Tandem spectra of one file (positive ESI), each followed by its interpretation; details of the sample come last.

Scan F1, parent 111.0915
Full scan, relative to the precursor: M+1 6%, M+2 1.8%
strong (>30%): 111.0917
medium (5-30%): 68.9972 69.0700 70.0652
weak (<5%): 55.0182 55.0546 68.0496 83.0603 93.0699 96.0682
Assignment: Composition C6H11N2+; not identified further. Eluted at 2624 s.
Fragment ions: 55.0546 C4H7+ (C2H4N2 lost); 68.0496 C4H6N+ (C2H5N lost); 69.0700 C5H9+ (CH2N2 lost); 70.0652 C4H8N+ (C2H3N lost); 83.0603 C4H7N2+ (C2H4 lost); 111.0917 C6H11N2+ precursor

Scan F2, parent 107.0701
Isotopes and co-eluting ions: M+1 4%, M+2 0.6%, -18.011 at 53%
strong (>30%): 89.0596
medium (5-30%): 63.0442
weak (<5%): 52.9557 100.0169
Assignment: Composition C4H11O3+; not identified further. Eluted at 2626 s.
Fragment ions: 63.0442 C2H7O2+ (C2H4O lost); 89.0596 C4H9O2+ (H2O lost)
Chance of each structure for C4H10O3 [M+H]+: Diethylene glycol, OCCOCCO: 11%; 1,2,4-Butanetriol, OCCC(O)CO: 8%; 3-methoxypropane-1,2-diol, COCC(O)CO: 3%; none of these: 78%

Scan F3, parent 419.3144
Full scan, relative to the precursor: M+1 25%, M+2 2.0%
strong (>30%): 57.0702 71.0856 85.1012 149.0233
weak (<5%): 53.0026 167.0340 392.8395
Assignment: Ion C26H43O4+; neutral C26H42O4, RDBE 6; structure open. Eluted at 2626 s.
Fragment ions: 57.0702 C4H9+; 71.0856 C5H11+; 85.1012 C6H13+; 149.0233 C8H5O3+

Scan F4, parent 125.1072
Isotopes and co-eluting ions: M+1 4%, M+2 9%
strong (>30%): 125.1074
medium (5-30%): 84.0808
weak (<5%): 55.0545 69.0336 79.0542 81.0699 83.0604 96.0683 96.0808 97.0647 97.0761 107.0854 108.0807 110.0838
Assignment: Composition C7H13N2+; not identified further. Eluted at 2627 s.
Fragment ions: 55.0545 C4H7+ (C3H6N2 lost); 79.0542 C6H7+ (CH6N2 lost); 81.0699 C6H9+ (CH4N2 lost); 83.0604 C4H7N2+ (C3H6 lost); 84.0808 C5H10N+ (C2H3N lost); 96.0808 C6H10N+ (CH3N lost); 97.0761 C5H9N2+ (C2H4 lost); 108.0807 C7H10N+ (NH3 lost); 125.1074 C7H13N2+ precursor

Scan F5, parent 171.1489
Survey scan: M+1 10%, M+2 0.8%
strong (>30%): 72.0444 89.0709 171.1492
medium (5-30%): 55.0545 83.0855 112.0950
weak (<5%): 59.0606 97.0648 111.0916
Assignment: C9H19N2O+; most likely C9H18N2O as [M+H]+. No structure assigned. Eluted at 2629 s.
Fragment ions: 55.0545 C4H7+ (C5H12N2O lost); 72.0444 C3H6NO+ (C6H13N lost); 83.0855 C6H11+ (C3H8N2O lost); 89.0709 C3H9N2O+ (C6H10 lost); 171.1492 C9H19N2O+ precursor
Chance of each structure for C9H18N2O [M+H]+: 3-Cyclohexyl-1,1-dimethylurea, CN(C)C(=O)NC1CCCCC1: 28%; none of these: 72%

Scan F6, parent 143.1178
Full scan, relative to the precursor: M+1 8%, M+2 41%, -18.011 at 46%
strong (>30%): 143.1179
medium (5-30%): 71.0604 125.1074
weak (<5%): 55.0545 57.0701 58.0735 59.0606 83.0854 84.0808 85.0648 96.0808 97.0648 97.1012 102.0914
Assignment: Composition C7H15N2O+; not identified further. Eluted at 2629 s.
Fragment ions: 55.0545 C4H7+ (C3H8N2O lost); 57.0701 C4H9+ (C3H6N2O lost); 59.0606 C2H7N2+ (C5H8O lost); 71.0604 C3H7N2+ (C4H8O lost); 83.0854 C6H11+ (CH4N2O lost); 84.0808 C5H10N+ (C2H5NO lost); 85.0648 C5H9O+ (C2H6N2 lost); 96.0808 C6H10N+ (CH5NO lost); 102.0914 C5H12NO+ (C2H3N lost); 125.1074 C7H13N2+ (H2O lost); 143.1179 C7H15N2O+ precursor

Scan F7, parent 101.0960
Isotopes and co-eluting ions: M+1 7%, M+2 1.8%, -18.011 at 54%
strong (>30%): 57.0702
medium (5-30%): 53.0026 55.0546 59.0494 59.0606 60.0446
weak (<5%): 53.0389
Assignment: C6H13O+; most likely C6H12O as [M+H]+. No structure assigned. Class: Organooxygen compounds. Eluted at 2631 s.
Fragment ions: 55.0546 C4H7+ (C2H6O lost); 57.0702 C4H9+ (C2H4O lost); 59.0494 C3H7O+ (C3H6 lost)
Chance of each structure: n-Butyl vinyl ether, C=COCCCC as [M+H]+: 16%; 2-Butoxyethanol, CCCCOCCO as [M+H-H2O]+: 4%; 1-ethenoxy-2-methylpropane, C=COCC(C)C as [M+H]+: 4%; 3-methylpentanal, CCC(C)CC=O as [M+H]+: 3%; 3,3-Dimethylbutyraldehyde, CC(C)(C)CC=O as [M+H]+: 3%; none of these: 70%

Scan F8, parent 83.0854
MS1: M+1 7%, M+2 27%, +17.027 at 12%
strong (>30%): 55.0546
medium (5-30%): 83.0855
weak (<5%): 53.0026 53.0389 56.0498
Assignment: Composition C6H11+; not identified further. Eluted at 2631 s.
Fragment ions: 55.0546 C4H7+ (C2H4 lost); 83.0855 C6H11+ precursor

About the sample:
Organism or sample type: Mus musculus
Acquired on: Thermo Exactive Plus Orbitrap
Material: bone marrow-derived macrophages
Genotype: wild type
Time: 9 h
Treatment: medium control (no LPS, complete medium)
Method: HILIC, positive mode
Sample: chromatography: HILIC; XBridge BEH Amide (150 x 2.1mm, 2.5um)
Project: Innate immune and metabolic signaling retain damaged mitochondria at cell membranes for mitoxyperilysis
